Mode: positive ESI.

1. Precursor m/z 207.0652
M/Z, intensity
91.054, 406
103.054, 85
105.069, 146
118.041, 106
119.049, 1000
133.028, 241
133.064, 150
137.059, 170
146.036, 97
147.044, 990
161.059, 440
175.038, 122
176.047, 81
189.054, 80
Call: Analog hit: 4-hydroxy-6-(4-hydroxyphenyl)hexa-3,5-dien-2-one | CC(=O)C=C(O)C=Cc1ccc(O)cc1 | [M+H]+ | delta +1.9793 | +O -CH2. Ion C11H11O4+, neutral C11H10O4. Treat the relationship as a lead only. Elutes at 352 s.
Peak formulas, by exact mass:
- 91.054: C7H7+ loss of C4H4O4
- 118.041: C8H6O+•
- 119.049: C8H7O+ loss of C3H4O3
- 133.028: C8H5O2+ loss of C3H6O2
- 133.064: C9H9O+ loss of C2H2O3
- 147.044: C9H7O2+ loss of C2H4O2
- 161.059: C10H9O2+ loss of CH2O2
- 189.054: C11H9O3+ loss of H2O

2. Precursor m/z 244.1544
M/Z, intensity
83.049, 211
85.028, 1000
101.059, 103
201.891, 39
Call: The ion is C12H22NO4+. Confidence 1.00. Elutes at 390 s.
Peak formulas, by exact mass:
- 83.049: C5H7O+ loss of C7H15NO3
- 85.028: C4H5O2+ loss of C8H17NO2
- 101.059: C5H9O2+ loss of C7H13NO2

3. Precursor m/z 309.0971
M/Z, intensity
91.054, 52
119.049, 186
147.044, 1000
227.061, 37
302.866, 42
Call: The ion is C15H17O7+. Likely class: Cinnamic acids and derivatives. Confidence 1.00. Elutes at 349 s.
Peak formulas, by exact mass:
- 91.054: C7H7+
- 119.049: C8H7O+ loss of C7H10O6
- 147.044: C9H7O2+ loss of C6H10O5

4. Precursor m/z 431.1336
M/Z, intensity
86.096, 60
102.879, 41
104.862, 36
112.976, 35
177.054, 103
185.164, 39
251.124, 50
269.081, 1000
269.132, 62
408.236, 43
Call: Likely formula C22H22O9 ([M+H]+, ion C22H23O9+). Confidence 0.94. Elutes at 378 s.
Ranked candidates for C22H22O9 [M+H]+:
- Ononin, COc1ccc(-c2coc3cc(OC4OC(CO)C(O)C(O)C4O)ccc3c2=O)cc1 (0.30)
- COc1ccc2c(=O)c(-c3ccc(OC4OC(CO)C(O)C(O)C4O)cc3)coc2c1 (0.03)
- other (0.67)
Peak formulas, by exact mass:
- 177.054: C10H9O3+
- 269.081: C16H13O4+ loss of C6H10O5

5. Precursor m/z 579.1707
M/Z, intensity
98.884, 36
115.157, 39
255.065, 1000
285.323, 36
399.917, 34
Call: The ion is C27H31O14+. Confidence 0.97. Elutes at 389 s.
Ranked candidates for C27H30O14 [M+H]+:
- O=c1c(-c2ccc(O)cc2)coc2cc(OC3OC(CO)C(OC4OC(CO)C(O)C(O)C4O)C(O)C3O)ccc12 (0.35)
- other (0.65)
Peak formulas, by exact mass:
- 255.065: C15H11O4+

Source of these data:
Source: Sorghum bicolor
Instrument: Orbitrap Fusion
Sample: strain: accession PI56; material: root; method: HSS T3 reversed-phase LC, positive ESI, Orbitrap Fusion
Title: Sorghum Root Metabolomics
Keywords: Sorghum, root, plant
